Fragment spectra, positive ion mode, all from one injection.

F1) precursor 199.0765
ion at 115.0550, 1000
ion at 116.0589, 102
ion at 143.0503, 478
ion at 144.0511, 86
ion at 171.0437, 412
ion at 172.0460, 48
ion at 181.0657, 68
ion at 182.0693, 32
Ion formula C13H11O2+; adduct and structure open. Observed at 6.3 min.
Candidates for C13H12O3 [M+H-H2O]+, with the chance of each: 0.43 2-ethoxynaphthalene-1-carboxylic acid, CCOc1ccc2ccccc2c1C(=O)O; 0.05 1-ethoxynaphthalene-2-carboxylic acid, CCOc1c(C(=O)O)ccc2ccccc12; 0.52 other
Peak assignments: m/z 181.0657 C13H9O+ (H2O lost); m/z 171.0437 C11H7O2+ (C2H4 lost); m/z 143.0503 C10H7O+ (C3H4O lost); m/z 115.0550 C9H7+ (C4H4O2 lost)

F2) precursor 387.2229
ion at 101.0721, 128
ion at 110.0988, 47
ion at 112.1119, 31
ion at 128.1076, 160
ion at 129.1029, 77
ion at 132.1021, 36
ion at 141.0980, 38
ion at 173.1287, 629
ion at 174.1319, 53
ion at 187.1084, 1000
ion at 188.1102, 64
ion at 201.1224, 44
Likely formula C17H30N4O6 ([M+H]+, ion C17H31N4O6+). Observed at 0.6 min.
Peak assignments: m/z 201.1224 C9H17N2O3+; m/z 187.1084 C8H15N2O3+; m/z 173.1287 C8H17N2O2+; m/z 129.1029 C6H13N2O+; m/z 128.1076 C7H14NO+; m/z 101.0721 C4H9N2O+

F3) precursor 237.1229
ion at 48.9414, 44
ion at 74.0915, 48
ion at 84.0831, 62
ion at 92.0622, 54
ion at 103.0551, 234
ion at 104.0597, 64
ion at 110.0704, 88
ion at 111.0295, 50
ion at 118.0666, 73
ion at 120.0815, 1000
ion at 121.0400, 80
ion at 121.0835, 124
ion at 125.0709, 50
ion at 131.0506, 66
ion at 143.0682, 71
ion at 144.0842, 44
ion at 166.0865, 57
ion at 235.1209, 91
Likely formula C12H16N2O3 ([M+H]+, ion C12H17N2O3+). Likely class: Carboxylic acids and derivatives. Observed at 1.0 min.
Candidates for C12H16N2O3 [M+H]+, with the chance of each: 0.19 beta-Ala-Phe, NCCC(=O)NC(Cc1ccccc1)C(=O)O; 0.05 2-(ethylcarbamoylamino)-3-phenylpropanoic acid, CCNC(=O)NC(Cc1ccccc1)C(=O)O; 0.04 Ala-phe, CC(N)C(=O)NC(Cc1ccccc1)C(=O)O; 0.72 other
Peak assignments: m/z 166.0865 C9H12NO2+ (C3H5NO lost); m/z 131.0506 C9H7O+; m/z 125.0709 C6H9N2O+; m/z 121.0400 C6H5N2O+; m/z 120.0815 C8H10N+; m/z 118.0666 C8H8N+; m/z 103.0551 C8H7+

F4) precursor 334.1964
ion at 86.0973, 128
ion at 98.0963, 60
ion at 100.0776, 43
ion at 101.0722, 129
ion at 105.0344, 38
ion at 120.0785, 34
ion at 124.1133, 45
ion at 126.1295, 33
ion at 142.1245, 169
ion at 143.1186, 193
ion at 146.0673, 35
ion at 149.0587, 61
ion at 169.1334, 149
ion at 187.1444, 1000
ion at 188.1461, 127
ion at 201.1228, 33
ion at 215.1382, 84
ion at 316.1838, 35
Likely formula C14H27N3O6 ([M+H]+, ion C14H28N3O6+). Likely class: Polypeptides. Observed at 0.6 min.
Peak assignments: m/z 215.1382 C10H19N2O3+; m/z 187.1444 C9H19N2O2+; m/z 169.1334 C9H17N2O+; m/z 143.1186 C7H15N2O+; m/z 142.1245 C8H16NO+; m/z 124.1133 C8H14N+; m/z 101.0722 C4H9N2O+; m/z 100.0776 C5H10NO+; m/z 98.0963 C6H12N+; m/z 86.0973 C5H12N+

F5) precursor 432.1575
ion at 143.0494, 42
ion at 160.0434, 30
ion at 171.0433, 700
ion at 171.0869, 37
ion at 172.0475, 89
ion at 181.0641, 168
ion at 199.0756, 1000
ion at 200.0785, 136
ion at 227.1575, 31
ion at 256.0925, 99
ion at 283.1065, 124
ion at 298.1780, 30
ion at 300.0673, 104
Ion formula C21H26N3O5S+; adduct and structure open. Observed at 5.5 min.
Candidates for C21H22N2O5S [M+NH4]+, with the chance of each: 0.30 nafcillin, CCOc1ccc2ccccc2c1C(O)=NC1C(=O)N2C1SC(C)(C)C2C(=O)O; 0.70 other
Peak assignments: m/z 283.1065 C16H15N2O3+; m/z 143.0494 C10H7O+

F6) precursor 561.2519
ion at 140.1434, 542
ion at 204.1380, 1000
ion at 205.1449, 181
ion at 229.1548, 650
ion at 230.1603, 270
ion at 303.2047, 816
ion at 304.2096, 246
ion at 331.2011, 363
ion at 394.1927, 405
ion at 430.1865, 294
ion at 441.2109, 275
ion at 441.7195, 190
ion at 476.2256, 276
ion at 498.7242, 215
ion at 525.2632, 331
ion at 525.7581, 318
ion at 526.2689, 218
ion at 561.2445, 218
Formula only (level 4): C33H34F2N2O4, [M+H]+. Observed at 5.9 min.
Peak assignments: m/z 303.2047 C18H27N2O2+; m/z 229.1548 C11H21N2O3+; m/z 205.1449 C10H21O4+; m/z 140.1434 C9H18N+

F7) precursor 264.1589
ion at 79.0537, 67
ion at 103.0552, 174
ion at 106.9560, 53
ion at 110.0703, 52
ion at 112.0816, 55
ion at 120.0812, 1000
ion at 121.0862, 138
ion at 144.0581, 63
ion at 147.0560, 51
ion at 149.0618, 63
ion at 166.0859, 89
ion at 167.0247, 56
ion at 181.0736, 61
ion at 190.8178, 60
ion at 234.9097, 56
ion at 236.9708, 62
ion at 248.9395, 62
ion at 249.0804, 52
Likely formula C15H21NO3 ([M+H]+, ion C15H22NO3+). Likely class: Carboxylic acids and derivatives. Observed at 6.0 min.
Candidates for C15H21NO3 [M+H]+, with the chance of each: 0.32 Phe-C6:0, CCCCCC(=O)NC(Cc1ccccc1)C(=O)O; 0.21 2-(4-methylpentanoylamino)-3-phenylpropanoic acid, CC(C)CCC(=O)NC(Cc1ccccc1)C(=O)O; 0.47 other
Peak assignments: m/z 166.0859 C9H12NO2+ (C6H10O lost); m/z 149.0618 C9H9O2+; m/z 120.0812 C8H10N+; m/z 103.0552 C8H7+; m/z 79.0537 C6H7+

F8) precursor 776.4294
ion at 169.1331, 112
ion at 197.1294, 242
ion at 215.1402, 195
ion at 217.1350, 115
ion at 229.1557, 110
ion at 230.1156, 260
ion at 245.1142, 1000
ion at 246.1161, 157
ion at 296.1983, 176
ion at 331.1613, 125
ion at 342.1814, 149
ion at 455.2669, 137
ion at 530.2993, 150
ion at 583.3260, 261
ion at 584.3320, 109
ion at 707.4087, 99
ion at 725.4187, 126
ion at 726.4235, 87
No confident match or formula. Observed at 5.3 min.

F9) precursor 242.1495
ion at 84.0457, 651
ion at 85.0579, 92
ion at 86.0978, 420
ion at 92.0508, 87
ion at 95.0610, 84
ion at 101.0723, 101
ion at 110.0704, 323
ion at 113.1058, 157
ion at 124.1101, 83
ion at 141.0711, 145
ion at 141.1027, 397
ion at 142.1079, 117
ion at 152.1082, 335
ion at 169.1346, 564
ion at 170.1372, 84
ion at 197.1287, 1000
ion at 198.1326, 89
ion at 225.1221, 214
Likely formula C11H19N3O3 ([M+H]+, ion C11H20N3O3+). Likely class: Carboxylic acids and derivatives. Observed at 1.2 min.
Candidates for C11H19N3O3 [M+H]+, with the chance of each: 0.51 CC(C)CC1NC(=O)C(CCC(N)=O)NC1=O; 0.04 3-(5-butan-2-yl-3,6-dioxopiperazin-2-yl)propanamide, CCC(C)C1NC(=O)C(CCC(N)=O)NC1=O (in silico); 0.45 other
Peak assignments: m/z 225.1221 C11H17N2O3+ (NH3 lost); m/z 197.1287 C10H17N2O2+ (CH3NO lost); m/z 169.1346 C9H17N2O+ (C2H3NO2 lost); m/z 152.1082 C9H14NO+ (C2H6N2O2 lost); m/z 141.1027 C7H13N2O+; m/z 110.0704 C5H8N3+; m/z 101.0723 C4H9N2O+; m/z 95.0610 C5H7N2+; m/z 92.0508 C6H6N+; m/z 86.0978 C5H12N+; m/z 84.0457 C4H6NO+

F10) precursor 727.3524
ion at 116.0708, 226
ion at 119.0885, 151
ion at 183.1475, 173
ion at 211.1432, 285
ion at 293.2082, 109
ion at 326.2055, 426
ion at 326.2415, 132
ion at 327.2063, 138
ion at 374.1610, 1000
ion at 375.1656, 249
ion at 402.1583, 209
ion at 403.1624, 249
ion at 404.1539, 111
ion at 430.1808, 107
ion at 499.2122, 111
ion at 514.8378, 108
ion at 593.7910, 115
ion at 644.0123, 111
Level 4: C39H44F2N8O4 | [M+H]+. Observed at 6.7 min.
Peak assignments: m/z 119.0885 C6H12FO+; m/z 116.0708 C5H10NO2+

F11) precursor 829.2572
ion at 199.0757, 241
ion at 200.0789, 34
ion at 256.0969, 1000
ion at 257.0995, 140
Ion formula C42H45N4O10S2+; adduct and structure open. Likely class: Carboxylic acids and derivatives. Observed at 6.3 min.
Candidates for C21H22N2O5S [2M+H]+, with the chance of each: 0.30 nafcillin, CCOc1ccc2ccccc2c1C(O)=NC1C(=O)N2C1SC(C)(C)C2C(=O)O; 0.70 other

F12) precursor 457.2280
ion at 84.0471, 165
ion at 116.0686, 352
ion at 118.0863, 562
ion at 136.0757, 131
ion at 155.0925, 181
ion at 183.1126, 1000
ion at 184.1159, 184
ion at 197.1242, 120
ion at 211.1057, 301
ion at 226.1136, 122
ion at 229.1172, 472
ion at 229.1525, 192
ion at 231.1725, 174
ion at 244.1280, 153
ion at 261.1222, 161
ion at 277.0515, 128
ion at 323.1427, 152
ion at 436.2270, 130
Ion formula C20H33N4O8+; adduct and structure open. Likely class: Carboxylic acids and derivatives. This ion alone may not settle the call. Observed at 1.0 min.
Peak assignments: m/z 244.1280 C10H18N3O4+; m/z 231.1725 C11H23N2O3+; m/z 211.1057 C5H15N4O5+; m/z 197.1242 C5H17N4O4+; m/z 183.1126 C9H15N2O2+; m/z 155.0925 C6H11N4O+; m/z 136.0757 C8H10NO+; m/z 118.0863 C5H12NO2+

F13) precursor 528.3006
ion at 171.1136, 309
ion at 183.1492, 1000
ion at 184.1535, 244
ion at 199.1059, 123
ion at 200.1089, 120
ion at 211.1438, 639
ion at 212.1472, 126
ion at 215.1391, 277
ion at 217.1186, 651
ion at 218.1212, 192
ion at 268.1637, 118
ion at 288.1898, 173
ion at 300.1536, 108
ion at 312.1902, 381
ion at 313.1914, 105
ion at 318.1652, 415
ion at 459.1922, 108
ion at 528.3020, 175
Likely formula C24H41N5O8 ([M+H]+, ion C24H42N5O8+). Likely class: Polypeptides. Observed at 1.9 min.
Candidates for C24H41N5O8 [M+H]+, with the chance of each: 0.08 CCC(C)C(NC(=O)C1CCCN1)C(=O)NC(C(=O)N1CCCC1C(=O)NC(C(=O)O)C(C)O)C(C)O (in silico); 0.05 CC(C)CC(NC(=O)C1CCCN1)C(=O)NC(C(=O)N1CCCC1C(=O)NC(C(=O)O)C(C)O)C(C)O (in silico); 0.87 other
Peak assignments: m/z 528.3020 precursor; m/z 288.1898 C13H26N3O4+; m/z 217.1186 C9H17N2O4+; m/z 215.1391 C10H19N2O3+; m/z 211.1438 C11H19N2O2+; m/z 200.1089 C13H14NO+; m/z 199.1059 C4H15N4O5+; m/z 183.1492 C10H19N2O+; m/z 171.1136 C8H15N2O2+

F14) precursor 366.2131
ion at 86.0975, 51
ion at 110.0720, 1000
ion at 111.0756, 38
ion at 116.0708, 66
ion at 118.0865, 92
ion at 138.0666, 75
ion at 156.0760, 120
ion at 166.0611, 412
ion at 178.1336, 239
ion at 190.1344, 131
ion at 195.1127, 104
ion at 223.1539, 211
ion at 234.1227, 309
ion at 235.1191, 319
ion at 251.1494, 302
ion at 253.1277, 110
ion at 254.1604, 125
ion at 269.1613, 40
Likely formula C17H27N5O4 ([M+H]+, ion C17H28N5O4+). Observed at 0.3 min.
Candidates for C17H27N5O4 [M+H]+, with the chance of each: 0.47 CC(C)CC(N)C(=O)NC(Cc1cnc[nH]1)C(=O)N1CCCC1C(=O)O; 0.11 CCC(C)C(N)C(=O)NC(Cc1cnc[nH]1)C(=O)N1CCCC1C(=O)O; 0.42 other
Peak assignments: m/z 254.1604 C11H20N5O2+; m/z 253.1277 C11H17N4O3+; m/z 251.1494 C12H19N4O2+; m/z 235.1191 C11H15N4O2+; m/z 195.1127 C10H15N2O2+; m/z 190.1344 C11H16N3+; m/z 178.1336 C10H16N3+; m/z 166.0611 C7H8N3O2+; m/z 156.0760 C6H10N3O2+; m/z 138.0666 C6H8N3O+; m/z 118.0865 C5H12NO2+; m/z 116.0708 C5H10NO2+; m/z 110.0720 C5H8N3+; m/z 86.0975 C5H12N+

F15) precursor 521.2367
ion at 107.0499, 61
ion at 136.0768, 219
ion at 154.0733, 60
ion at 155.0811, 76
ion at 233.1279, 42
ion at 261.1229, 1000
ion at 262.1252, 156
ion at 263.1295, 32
Ion formula C28H33N4O6+; adduct and structure open. Observed at 1.7 min.
Peak assignments: m/z 155.0811 C7H11N2O2+; m/z 154.0733 C4H12NO5+; m/z 136.0768 C8H10NO+; m/z 107.0499 C7H7O+

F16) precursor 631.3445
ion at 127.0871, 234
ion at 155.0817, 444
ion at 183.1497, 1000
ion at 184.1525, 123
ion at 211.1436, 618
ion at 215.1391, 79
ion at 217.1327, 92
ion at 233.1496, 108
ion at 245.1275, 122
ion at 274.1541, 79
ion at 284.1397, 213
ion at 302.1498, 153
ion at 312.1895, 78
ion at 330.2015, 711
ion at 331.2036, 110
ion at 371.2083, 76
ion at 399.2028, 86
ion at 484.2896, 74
Likely formula C31H46N6O8 ([M+H]+, ion C31H47N6O8+). Likely class: Polypeptides. Observed at 4.6 min.
Peak assignments: m/z 215.1391 C10H19N2O3+; m/z 211.1436 C11H19N2O2+; m/z 183.1497 C10H19N2O+; m/z 155.0817 C7H11N2O2+; m/z 127.0871 C6H11N2O+

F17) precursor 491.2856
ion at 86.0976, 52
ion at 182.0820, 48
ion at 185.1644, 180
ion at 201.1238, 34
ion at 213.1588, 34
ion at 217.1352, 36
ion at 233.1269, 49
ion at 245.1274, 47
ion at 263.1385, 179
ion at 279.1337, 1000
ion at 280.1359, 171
Likely formula C25H38N4O6 ([M+H]+, ion C25H39N4O6+). Observed at 4.0 min.
Candidates for C25H38N4O6 [M+H]+, with the chance of each: 0.05 CCC(C)C(NC(=O)C(N)C(C)C)C(=O)N1CCCC1C(=O)NC(Cc1ccc(O)cc1)C(=O)O (in silico); 0.03 CC(C)CC(N)C(=O)NC(C(=O)N1CCCC1C(=O)NC(Cc1ccc(O)cc1)C(=O)O)C(C)C (in silico); 0.03 CCC(C)C(N)C(=O)NC(C(=O)N1CCCC1C(=O)NC(Cc1ccc(O)cc1)C(=O)O)C(C)C (in silico); 0.03 CC(C)CC(NC(=O)C(N)C(C)C)C(=O)N1CCCC1C(=O)NC(Cc1ccc(O)cc1)C(=O)O (in silico); 0.86 other
Peak assignments: m/z 185.1644 C10H21N2O+; m/z 182.0820 C9H12NO3+; m/z 86.0976 C5H12N+

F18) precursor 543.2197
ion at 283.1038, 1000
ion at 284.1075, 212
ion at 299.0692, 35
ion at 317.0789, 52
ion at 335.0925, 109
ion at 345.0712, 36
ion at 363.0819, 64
Ion formula C28H32N4NaO6+; adduct and structure open. Likely class: Carboxylic acids and derivatives. Observed at 1.6 min.
Peak assignments: m/z 363.0819 C19H16NaO6+

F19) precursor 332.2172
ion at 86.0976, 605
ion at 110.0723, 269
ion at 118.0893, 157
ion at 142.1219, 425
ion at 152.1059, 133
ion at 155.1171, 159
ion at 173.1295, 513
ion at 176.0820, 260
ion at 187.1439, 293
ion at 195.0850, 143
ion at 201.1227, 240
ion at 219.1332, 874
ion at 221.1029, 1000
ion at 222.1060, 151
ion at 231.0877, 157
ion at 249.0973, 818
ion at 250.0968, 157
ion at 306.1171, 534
Likely formula C15H29N3O5 ([M+H]+, ion C15H30N3O5+). Observed at 3.3 min.
Peak assignments: m/z 219.1332 C9H19N2O4+; m/z 201.1227 C9H17N2O3+; m/z 187.1439 C9H19N2O2+; m/z 176.0820 C9H10N3O+; m/z 173.1295 C8H17N2O2+; m/z 155.1171 C8H15N2O+; m/z 152.1059 C9H14NO+; m/z 142.1219 C8H16NO+; m/z 110.0723 C5H8N3+; m/z 86.0976 C5H12N+

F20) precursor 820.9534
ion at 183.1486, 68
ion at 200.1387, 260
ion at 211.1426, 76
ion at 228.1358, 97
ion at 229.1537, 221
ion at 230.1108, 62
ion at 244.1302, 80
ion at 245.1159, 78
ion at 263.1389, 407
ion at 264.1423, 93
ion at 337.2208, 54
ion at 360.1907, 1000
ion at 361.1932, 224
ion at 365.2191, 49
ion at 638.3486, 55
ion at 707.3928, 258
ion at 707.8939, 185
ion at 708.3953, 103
Unassigned. Observed at 5.5 min.

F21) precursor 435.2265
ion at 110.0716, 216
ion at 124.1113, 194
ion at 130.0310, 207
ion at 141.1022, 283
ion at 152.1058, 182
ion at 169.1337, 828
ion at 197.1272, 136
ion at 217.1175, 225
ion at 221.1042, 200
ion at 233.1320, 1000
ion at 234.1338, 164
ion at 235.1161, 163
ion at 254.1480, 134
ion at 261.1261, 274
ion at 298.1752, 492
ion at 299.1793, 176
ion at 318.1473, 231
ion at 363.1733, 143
Unassigned. Observed at 3.6 min.

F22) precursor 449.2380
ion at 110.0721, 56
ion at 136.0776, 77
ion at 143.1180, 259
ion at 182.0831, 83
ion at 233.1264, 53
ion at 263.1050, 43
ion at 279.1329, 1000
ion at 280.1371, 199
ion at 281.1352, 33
Likely formula C22H32N4O6 ([M+H]+, ion C22H33N4O6+). Likely class: Polypeptides. Observed at 3.4 min.
Candidates for C22H32N4O6 [M+H]+, with the chance of each: 0.17 CCC(C)C(NC(=O)CN)C(=O)N1CCCC1C(=O)NC(Cc1ccc(O)cc1)C(=O)O (in silico); 0.03 CC(N)C(=O)NC(C(=O)N1CCCC1C(=O)NC(Cc1ccc(O)cc1)C(=O)O)C(C)C (in silico); 0.03 CC(C)CC(NC(=O)CN)C(=O)N1CCCC1C(=O)NC(Cc1ccc(O)cc1)C(=O)O (in silico); 0.77 other
Peak assignments: m/z 263.1050 C13H15N2O4+; m/z 233.1264 C8H17N4O4+; m/z 182.0831 C9H12NO3+; m/z 143.1180 C7H15N2O+; m/z 136.0776 C8H10NO+; m/z 110.0721 C5H8N3+

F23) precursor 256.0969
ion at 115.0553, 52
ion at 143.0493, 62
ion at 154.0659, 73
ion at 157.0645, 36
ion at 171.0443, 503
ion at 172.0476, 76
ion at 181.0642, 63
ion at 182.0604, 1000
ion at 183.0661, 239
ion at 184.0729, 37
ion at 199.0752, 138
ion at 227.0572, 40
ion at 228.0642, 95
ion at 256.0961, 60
Ion formula C15H14NO3+; adduct and structure open. Observed at 6.3 min.
Peak assignments: m/z 256.0961 precursor; m/z 228.0642 C13H10NO3+ (C2H4 lost); m/z 199.0752 C13H11O2+ (C2H3NO lost); m/z 182.0604 C12H8NO+ (C3H6O2 lost); m/z 181.0642 C13H9O+ (C2H5NO2 lost); m/z 171.0443 C11H7O2+ (C4H7NO lost); m/z 154.0659 C11H8N+; m/z 143.0493 C10H7O+; m/z 115.0553 C9H7+

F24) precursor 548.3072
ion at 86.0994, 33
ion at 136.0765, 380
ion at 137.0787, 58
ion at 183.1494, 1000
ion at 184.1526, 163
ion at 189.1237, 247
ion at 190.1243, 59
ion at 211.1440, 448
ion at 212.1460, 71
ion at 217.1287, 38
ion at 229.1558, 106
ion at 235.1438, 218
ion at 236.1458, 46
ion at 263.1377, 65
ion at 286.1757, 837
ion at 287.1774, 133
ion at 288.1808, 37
Ion formula C27H42N5O7+; adduct and structure open. Likely class: Polypeptides. Observed at 4.0 min.
Peak assignments: m/z 235.1438 C13H19N2O2+; m/z 229.1558 C11H21N2O3+; m/z 211.1440 C11H19N2O2+; m/z 189.1237 C8H17N2O3+; m/z 183.1494 C10H19N2O+; m/z 136.0765 C8H10NO+

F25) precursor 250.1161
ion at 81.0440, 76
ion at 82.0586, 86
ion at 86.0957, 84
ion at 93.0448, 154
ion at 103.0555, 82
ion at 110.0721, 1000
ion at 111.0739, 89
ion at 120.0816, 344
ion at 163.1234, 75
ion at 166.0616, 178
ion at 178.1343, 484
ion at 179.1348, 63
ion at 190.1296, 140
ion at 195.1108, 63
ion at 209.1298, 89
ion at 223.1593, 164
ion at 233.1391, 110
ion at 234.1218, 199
Likely formula C10H17N3O3 ([M+Na]+, ion C10H17N3NaO3+). Likely class: Carboxylic acids and derivatives. This ion alone may not settle the call. Observed at 0.6 min.
Peak assignments: m/z 195.1108 C8H16N2NaO2+ (C2HNO lost); m/z 163.1234 C10H15N2+ (H2NNaO3 lost); m/z 120.0816 C8H10N+; m/z 110.0721 C5H8N3+; m/z 103.0555 C8H7+; m/z 93.0448 C5H5N2+; m/z 86.0957 C5H12N+

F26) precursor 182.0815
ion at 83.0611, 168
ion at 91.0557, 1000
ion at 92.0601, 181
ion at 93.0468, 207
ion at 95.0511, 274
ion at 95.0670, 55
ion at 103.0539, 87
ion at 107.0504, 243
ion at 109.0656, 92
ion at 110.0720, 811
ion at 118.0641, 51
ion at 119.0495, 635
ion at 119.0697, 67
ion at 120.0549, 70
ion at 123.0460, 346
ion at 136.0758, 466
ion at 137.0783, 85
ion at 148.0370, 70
Likely formula C9H11NO3 ([M+H]+, ion C9H12NO3+). Observed at 0.4 min.
Candidates for C9H11NO3 [M+H]+, with the chance of each: 0.36 Tyrosine, NC(Cc1ccc(O)cc1)C(=O)O; 0.10 o-Tyrosine, NC(Cc1ccccc1O)C(=O)O; 0.54 other
Peak assignments: m/z 136.0758 C8H10NO+ (CH2O2 lost); m/z 123.0460 C7H7O2+ (C2H5NO lost); m/z 119.0495 C8H7O+ (CH5NO2 lost); m/z 118.0641 C8H8N+ (CH2O2 + H2O lost); m/z 109.0656 C7H9O+ (C2H3NO2 lost); m/z 107.0504 C7H7O+ (C2H5NO2 lost); m/z 103.0539 C8H7+ (CH5NO3 lost); m/z 95.0511 C6H7O+ (C3H5NO2 lost); m/z 91.0557 C7H7+ (C2H5NO3 lost)

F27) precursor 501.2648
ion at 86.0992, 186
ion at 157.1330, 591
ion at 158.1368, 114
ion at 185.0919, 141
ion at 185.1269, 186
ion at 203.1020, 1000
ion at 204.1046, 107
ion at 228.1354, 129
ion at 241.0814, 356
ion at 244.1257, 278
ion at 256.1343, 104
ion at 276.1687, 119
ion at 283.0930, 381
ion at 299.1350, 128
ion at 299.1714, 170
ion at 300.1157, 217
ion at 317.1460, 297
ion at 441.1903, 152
Likely formula C21H36N6O8 ([M+H]+, ion C21H37N6O8+). Observed at 0.8 min.
Candidates for C21H36N6O8 [M+H]+, with the chance of each: 0.07 CC(C)CC(NC(=O)C(C)N)C(=O)NC(CC(N)=O)C(=O)N1CCCC1C(=O)NC(CO)C(=O)O (in silico); 0.04 CCC(C)C(NC(=O)C(C)N)C(=O)NC(CC(N)=O)C(=O)N1CCCC1C(=O)NC(CO)C(=O)O (in silico); 0.89 other
Peak assignments: m/z 300.1157 C7H18N5O8+; m/z 283.0930 C12H15N2O6+; m/z 256.1343 C16H18NO2+; m/z 244.1257 C5H18N5O6+; m/z 228.1354 C10H18N3O3+; m/z 185.0919 C8H13N2O3+; m/z 157.1330 C8H17N2O+

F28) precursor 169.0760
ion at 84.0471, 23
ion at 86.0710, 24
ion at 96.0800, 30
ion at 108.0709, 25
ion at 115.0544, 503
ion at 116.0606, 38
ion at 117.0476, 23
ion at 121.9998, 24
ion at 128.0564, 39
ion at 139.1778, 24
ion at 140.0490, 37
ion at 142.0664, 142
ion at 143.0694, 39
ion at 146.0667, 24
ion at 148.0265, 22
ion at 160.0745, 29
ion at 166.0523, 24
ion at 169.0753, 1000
Likely formula C11H8N2 ([M+H]+, ion C11H9N2+). Observed at 3.2 min.
Candidates for C11H8N2 [M+H]+, with the chance of each: 0.26 Norharman, c1ccc2c(c1)[nH]c1cnccc12; 0.07 Carboline, c1ccc2c(c1)[nH]c1ncccc12; 0.67 other
Peak assignments: m/z 169.0753 precursor; m/z 142.0664 C10H8N+ (HCN lost); m/z 140.0490 C10H6N+ (CH3N lost); m/z 115.0544 C9H7+ (C2H2N2 lost)

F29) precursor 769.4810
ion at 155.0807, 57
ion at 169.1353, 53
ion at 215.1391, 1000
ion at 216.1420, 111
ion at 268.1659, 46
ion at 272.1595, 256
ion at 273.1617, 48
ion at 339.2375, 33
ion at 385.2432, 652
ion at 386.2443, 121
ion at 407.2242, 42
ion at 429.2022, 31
Ion formula C36H65N8O10+; adduct and structure open. Likely class: Polypeptides. Observed at 3.6 min.
Peak assignments: m/z 268.1659 C13H22N3O3+; m/z 169.1353 C9H17N2O+

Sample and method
Organism: Staphylococcus aureus
Instrument: maxis
Study design: Untargeted metabolomics of two growth media, cation-adjusted Mueller-Hinton broth and RPMI, each with or without Staphylococcus aureus. The design compares culture against medium-only controls in each medium.
Preparation in this study: Untargeted reversed-phase C18 HRLC-MS/MS on a Bruker maxis instrument.
Medium: CA-MHB
Title: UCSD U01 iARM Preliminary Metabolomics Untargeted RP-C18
Keywords: UCSD U01
